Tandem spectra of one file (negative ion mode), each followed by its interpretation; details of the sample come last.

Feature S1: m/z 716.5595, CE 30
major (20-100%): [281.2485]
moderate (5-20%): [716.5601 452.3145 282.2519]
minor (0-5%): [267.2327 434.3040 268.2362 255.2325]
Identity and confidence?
Ion C40H79NO7P-, likely [M-H]- of C40H80NO7P; structure open. Confidence 0.98. Elutes at 16.1 min.
Annotated peaks: 267.2327 = C17H31O2-; 281.2485 = C18H33O2-; 452.3145 = C22H47NO6P-; 716.5601 = C40H79NO7P- (precursor)

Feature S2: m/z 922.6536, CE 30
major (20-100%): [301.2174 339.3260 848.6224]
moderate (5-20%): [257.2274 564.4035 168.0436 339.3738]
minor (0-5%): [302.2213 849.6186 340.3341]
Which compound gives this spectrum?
The ion is C52H93NO10P-. Likely class: Glycerophospholipids. Confidence 0.99. Elutes at 16.1 min.
Annotated peaks: 168.0436 = C4H11NO4P-; 257.2274 = C19H29-; 301.2174 = C20H29O2-; 339.3260 = C22H43O2-; 564.4035 = C29H59NO7P-

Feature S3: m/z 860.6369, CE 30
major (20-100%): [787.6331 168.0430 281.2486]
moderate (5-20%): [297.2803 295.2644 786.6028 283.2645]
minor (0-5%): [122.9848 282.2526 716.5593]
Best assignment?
phosphatidylcholine; PC 37:1; C45H88NO8P; [M+CH3COO]-. Elutes at 16.2 min.
Annotated peaks: 168.0430 = C4H11NO4P-; 281.2486 = C18H33O2-; 283.2645 = C18H35O2-; 295.2644 = C19H35O2-; 297.2803 = C19H37O2-; 786.6028 = C44H85NO8P- (loss of C3H6O2)

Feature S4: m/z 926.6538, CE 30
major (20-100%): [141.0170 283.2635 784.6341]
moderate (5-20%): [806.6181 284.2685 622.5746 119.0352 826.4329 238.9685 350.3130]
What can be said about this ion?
No confident match or formula. Elutes at 16.2 min.

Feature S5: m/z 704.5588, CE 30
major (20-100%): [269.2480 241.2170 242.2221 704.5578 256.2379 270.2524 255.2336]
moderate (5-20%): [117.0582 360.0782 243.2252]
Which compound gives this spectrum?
Ion C39H79NO7P-, likely [M-H]- of C39H80NO7P; structure open. Likely class: Glycerophospholipids. Confidence 0.92. Elutes at 16.3 min.
Annotated peaks: 117.0582 = C8H7N-•; 241.2170 = C15H29O2-; 255.2336 = C16H31O2-; 269.2480 = C17H33O2-; 704.5578 = C39H79NO7P- (precursor)

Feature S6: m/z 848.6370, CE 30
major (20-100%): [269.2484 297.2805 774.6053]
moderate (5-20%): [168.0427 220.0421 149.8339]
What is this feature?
phosphatidylcholine; PC 17:0_19:0; C44H88NO8P; [M+CH3COO]-. Branching and the place of the chain on the backbone are not determined. Elutes at 16.3 min.
Annotated peaks: 168.0427 = C4H11NO4P-; 269.2484 = C17H33O2-; 297.2805 = C19H37O2-

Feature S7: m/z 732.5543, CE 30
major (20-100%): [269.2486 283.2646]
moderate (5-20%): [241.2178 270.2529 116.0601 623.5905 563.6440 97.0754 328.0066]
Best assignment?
Ion C40H79NO8P-, likely [M-H]- of C40H80NO8P; structure open. Likely class: Glycerophospholipids. Confidence 0.98. Elutes at 16.4 min.
Annotated peaks: 241.2178 = C15H29O2-; 269.2486 = C17H33O2-; 283.2646 = C18H35O2-

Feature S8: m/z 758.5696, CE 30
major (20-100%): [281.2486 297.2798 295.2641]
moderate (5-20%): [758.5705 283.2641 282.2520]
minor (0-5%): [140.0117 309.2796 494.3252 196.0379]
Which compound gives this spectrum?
Lipid: PE 18:1_19:0 (C42H82NO8P, [M-H]-). Chain lengths come from the fragments; sn-positions and double-bond positions are open. Elutes at 16.5 min.
Annotated peaks: 140.0117 = C2H7NO4P-; 281.2486 = C18H33O2-; 283.2641 = C18H35O2-; 295.2641 = C19H35O2-; 297.2798 = C19H37O2-; 309.2796 = C20H37O2-; 494.3252 = C24H49NO7P-; 758.5705 = C42H81NO8P- (precursor)

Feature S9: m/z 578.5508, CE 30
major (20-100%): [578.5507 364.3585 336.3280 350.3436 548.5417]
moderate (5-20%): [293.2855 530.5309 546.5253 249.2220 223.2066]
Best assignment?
The ion is C37H72NO3-. Likely class: Sphingolipids. Confidence 0.99. Elutes at 16.6 min.
Annotated peaks: 223.2066 = C15H27O-; 249.2220 = C17H29O-; 293.2855 = C20H37O-; 336.3280 = C22H42NO-; 350.3436 = C23H44NO-; 364.3585 = C24H46NO-; 530.5309 = C36H68NO- (loss of CH4O2); 546.5253 = C36H68NO2- (loss of CH4O); 548.5417 = C36H70NO2- (loss of CH2O); 578.5507 = C37H72NO3- (precursor)

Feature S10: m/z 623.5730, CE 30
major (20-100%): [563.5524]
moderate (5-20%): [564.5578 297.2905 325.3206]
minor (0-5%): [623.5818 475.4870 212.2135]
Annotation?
Ion C38H75N2O4-, likely [M+CH3COO]- of C36H72N2O2; structure open. Confidence 0.97. Elutes at 16.7 min.
Annotated peaks: 297.2905 = C18H37N2O-; 563.5524 = C36H71N2O2- (loss of C2H4O2)
Candidates for C36H72N2O2 [M+CH3COO]-, with the chance of each: N-[2-(hexadecanoylamino)ethyl]octadecanamide, CCCCCCCCCCCCCCCCCC(=O)NCCNC(=O)CCCCCCCCCCCCCCC, p=0.12; something else, p=0.88

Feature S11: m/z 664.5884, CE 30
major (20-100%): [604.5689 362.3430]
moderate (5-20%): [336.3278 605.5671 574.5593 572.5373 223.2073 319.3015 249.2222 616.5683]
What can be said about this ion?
Ion C41H78NO5-, likely [M+CH3COO]- of C39H75NO3; structure open. Likely class: Sphingolipids. Confidence 0.94. Elutes at 16.7 min.
Annotated peaks: 223.2073 = C15H27O-; 249.2222 = C17H29O-; 319.3015 = C22H39O-; 336.3278 = C22H42NO-; 362.3430 = C24H44NO-; 604.5689 = C39H74NO3- (loss of C2H4O2); 616.5683 = C40H74NO3- (loss of CH4O2)

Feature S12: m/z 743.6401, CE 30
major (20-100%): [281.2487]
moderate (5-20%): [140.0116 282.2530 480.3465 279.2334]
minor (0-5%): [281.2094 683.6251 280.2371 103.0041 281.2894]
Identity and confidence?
No confident match or formula. Elutes at 16.7 min.

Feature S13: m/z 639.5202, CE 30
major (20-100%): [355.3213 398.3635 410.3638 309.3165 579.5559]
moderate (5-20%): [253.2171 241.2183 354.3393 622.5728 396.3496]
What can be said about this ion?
Not annotated. Elutes at 16.8 min.

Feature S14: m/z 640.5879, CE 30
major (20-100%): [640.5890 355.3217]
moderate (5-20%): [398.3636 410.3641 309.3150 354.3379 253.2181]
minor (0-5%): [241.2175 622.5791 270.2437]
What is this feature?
The ion is C39H78NO5-. Likely class: Sphingolipids. Confidence 1.00. Elutes at 16.8 min.
Annotated peaks: 241.2175 = C15H29O2-; 253.2181 = C16H29O2-; 270.2437 = C16H32NO2-; 354.3379 = C22H44NO2-; 355.3217 = C22H43O3-; 398.3636 = C24H48NO3-; 410.3641 = C25H48NO3-; 622.5791 = C39H76NO4- (loss of H2O); 640.5890 = C39H78NO5- (precursor)

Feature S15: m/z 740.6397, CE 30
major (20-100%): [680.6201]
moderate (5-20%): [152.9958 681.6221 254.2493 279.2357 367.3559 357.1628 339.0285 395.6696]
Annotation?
Ion C44H86NO7-, likely [M+CH3COO]- of C42H83NO5; structure open. Confidence 0.95. Elutes at 16.9 min.
Annotated peaks: 254.2493 = C16H32NO-; 680.6201 = C42H82NO5- (loss of C2H4O2)

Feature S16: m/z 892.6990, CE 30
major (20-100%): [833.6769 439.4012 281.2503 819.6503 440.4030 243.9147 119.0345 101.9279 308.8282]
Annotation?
Not annotated. Elutes at 17.0 min.

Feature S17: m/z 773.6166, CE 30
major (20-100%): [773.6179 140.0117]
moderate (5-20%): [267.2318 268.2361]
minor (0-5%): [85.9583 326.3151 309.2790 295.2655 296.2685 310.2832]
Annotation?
Ion C43H86N2O7P-, likely [M-H]- of C43H87N2O7P; structure open. Likely class: Organic phosphoric acids and derivatives. Confidence 0.91. Elutes at 17.0 min.
Annotated peaks: 140.0117 = C2H7NO4P-; 773.6179 = C43H86N2O7P- (precursor)

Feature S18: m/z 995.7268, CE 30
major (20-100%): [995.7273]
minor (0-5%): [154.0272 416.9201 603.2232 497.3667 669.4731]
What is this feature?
Unknown. Elutes at 17.1 min.

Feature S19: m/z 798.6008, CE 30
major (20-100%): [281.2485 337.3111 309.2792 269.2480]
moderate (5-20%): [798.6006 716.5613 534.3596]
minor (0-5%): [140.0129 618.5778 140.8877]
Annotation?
Level 3: PE 40:2 | C45H86NO8P | [M-H]-. Elutes at 17.1 min.
Annotated peaks: 269.2480 = C17H33O2-; 281.2485 = C18H33O2-; 309.2792 = C20H37O2-; 337.3111 = C22H41O2-; 716.5613 = C40H79NO7P- (loss of C5H6O); 798.6006 = C45H85NO8P- (precursor)

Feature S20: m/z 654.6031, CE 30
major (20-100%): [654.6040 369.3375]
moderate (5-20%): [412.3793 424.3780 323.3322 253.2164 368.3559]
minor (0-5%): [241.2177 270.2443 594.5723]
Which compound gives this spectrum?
Ion C40H80NO5-, likely [M-H]- of C40H81NO5; structure open. Likely class: Sphingolipids. Confidence 0.99. Elutes at 17.1 min.
Annotated peaks: 241.2177 = C15H29O2-; 253.2164 = C16H29O2-; 270.2443 = C16H32NO2-; 323.3322 = C22H43O-; 369.3375 = C23H45O3-; 412.3793 = C25H50NO3-; 654.6040 = C40H80NO5- (precursor)

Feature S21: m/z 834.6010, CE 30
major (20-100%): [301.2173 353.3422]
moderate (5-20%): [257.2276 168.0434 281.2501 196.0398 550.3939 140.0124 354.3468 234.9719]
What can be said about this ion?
Level 3: PE 20:5_23:0 | C48H86NO8P | [M-H]-. Chain lengths come from the fragments; sn-positions and double-bond positions are open. Elutes at 17.1 min.
Annotated peaks: 140.0124 = C2H7NO4P-; 168.0434 = C4H11NO4P-; 257.2276 = C19H29-; 301.2173 = C20H29O2-; 353.3422 = C23H45O2-

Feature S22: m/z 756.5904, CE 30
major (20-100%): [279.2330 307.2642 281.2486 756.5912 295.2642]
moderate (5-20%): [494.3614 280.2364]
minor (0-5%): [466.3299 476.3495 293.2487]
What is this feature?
Ion C43H83NO7P-, likely [M-H]- of C43H84NO7P; structure open. Confidence 0.99. Elutes at 17.1 min.
Annotated peaks: 279.2330 = C18H31O2-; 281.2486 = C18H33O2-; 293.2487 = C19H33O2-; 295.2642 = C19H35O2-; 307.2642 = C20H35O2-; 466.3299 = C23H49NO6P-; 476.3495 = C25H51NO5P-; 494.3614 = C25H53NO6P-; 756.5912 = C43H83NO7P- (precursor)

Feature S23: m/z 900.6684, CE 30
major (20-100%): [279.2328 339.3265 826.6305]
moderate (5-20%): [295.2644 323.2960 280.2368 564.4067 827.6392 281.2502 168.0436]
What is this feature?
phosphatidylcholine; PC 18:2_22:0; C48H92NO8P; [M+CH3COO]-. Double-bond positions are not determined. Elutes at 17.2 min.
Annotated peaks: 168.0436 = C4H11NO4P-; 279.2328 = C18H31O2-; 295.2644 = C19H35O2-; 323.2960 = C21H39O2-; 339.3265 = C22H43O2-; 826.6305 = C47H89NO8P- (loss of C3H6O2)

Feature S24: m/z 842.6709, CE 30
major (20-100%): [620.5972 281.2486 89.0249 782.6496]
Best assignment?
The ion is C48H92NO10-. Likely class: Sphingolipids. Confidence 0.99. Elutes at 17.2 min.
Annotated peaks: 89.0249 = C3H5O3-; 281.2486 = C18H33O2-; 620.5972 = C40H78NO3-; 782.6496 = C46H88NO8- (loss of C2H4O2)

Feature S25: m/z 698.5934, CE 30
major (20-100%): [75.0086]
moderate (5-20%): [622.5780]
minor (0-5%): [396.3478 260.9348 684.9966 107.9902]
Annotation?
Best ion formula, uncertain: C41H80NO7-. Confidence 0.52. Elutes at 17.2 min.
Annotated peaks: 75.0086 = C2H3O3-; 622.5780 = C39H76NO4- (loss of C2H4O3)

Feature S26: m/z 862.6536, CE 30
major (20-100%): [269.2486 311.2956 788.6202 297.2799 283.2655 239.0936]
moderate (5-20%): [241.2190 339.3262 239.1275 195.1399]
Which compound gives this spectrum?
Fragments are those of a phosphatidylcholine. Mass fits PC 37:0, C45H90NO8P, as [M+CH3COO]-. Elutes at 17.2 min.
Annotated peaks: 195.1399 = C12H19O2-; 269.2486 = C17H33O2-; 297.2799 = C19H37O2-; 311.2956 = C20H39O2-; 339.3262 = C22H43O2-

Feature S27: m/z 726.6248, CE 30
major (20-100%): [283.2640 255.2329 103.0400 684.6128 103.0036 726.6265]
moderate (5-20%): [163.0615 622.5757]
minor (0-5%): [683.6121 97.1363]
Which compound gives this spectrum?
Best ion formula, uncertain: C43H84NO7-. Another ion of the same compound would help confirm this. Confidence 0.72. Elutes at 17.3 min.
Annotated peaks: 103.0036 = C3H3O4-; 103.0400 = C4H7O3-; 163.0615 = C6H11O5-; 255.2329 = C16H31O2-; 283.2640 = C18H35O2-; 684.6128 = C41H82NO6- (loss of C2H2O); 726.6265 = C43H84NO7- (precursor)

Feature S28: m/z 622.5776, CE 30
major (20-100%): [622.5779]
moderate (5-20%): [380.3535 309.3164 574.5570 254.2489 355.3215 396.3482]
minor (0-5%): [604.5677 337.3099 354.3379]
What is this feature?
The ion is C39H76NO4-. Confidence 1.00. Elutes at 17.3 min.
Annotated peaks: 254.2489 = C16H32NO-; 309.3164 = C21H41O-; 354.3379 = C22H44NO2-; 355.3215 = C22H43O3-; 380.3535 = C24H46NO2-; 396.3482 = C24H46NO3-; 574.5570 = C38H72NO2- (loss of CH4O2); 604.5677 = C39H74NO3- (loss of H2O); 622.5779 = C39H76NO4- (precursor)

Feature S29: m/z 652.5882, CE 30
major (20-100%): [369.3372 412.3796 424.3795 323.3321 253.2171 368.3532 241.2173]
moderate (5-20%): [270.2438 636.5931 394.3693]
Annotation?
The ion is C40H78NO5-. Confidence 1.00. Elutes at 17.3 min.
Annotated peaks: 241.2173 = C15H29O2-; 253.2171 = C16H29O2-; 270.2438 = C16H32NO2-; 323.3321 = C22H43O-; 368.3532 = C23H46NO2-; 369.3372 = C23H45O3-; 394.3693 = C25H48NO2-; 412.3796 = C25H50NO3-; 424.3795 = C26H50NO3-

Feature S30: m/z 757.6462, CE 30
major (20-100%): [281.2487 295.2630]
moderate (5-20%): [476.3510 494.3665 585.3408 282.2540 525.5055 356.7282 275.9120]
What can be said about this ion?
No confident match or formula. Elutes at 17.4 min.

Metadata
Source: Caenorhabditis elegans
Instrument: Thermo Orbitrap ID-X Tribrid
Study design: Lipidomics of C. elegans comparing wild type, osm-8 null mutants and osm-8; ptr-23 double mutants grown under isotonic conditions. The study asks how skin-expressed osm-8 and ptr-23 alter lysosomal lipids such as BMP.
Genotype: wild type
Medium: NGM plates with OP50, 51 mM NaCl
Material: whole worms (day 1 adults)
Time: day 1 adult
Method: negative mode lipidomics, C18
Study: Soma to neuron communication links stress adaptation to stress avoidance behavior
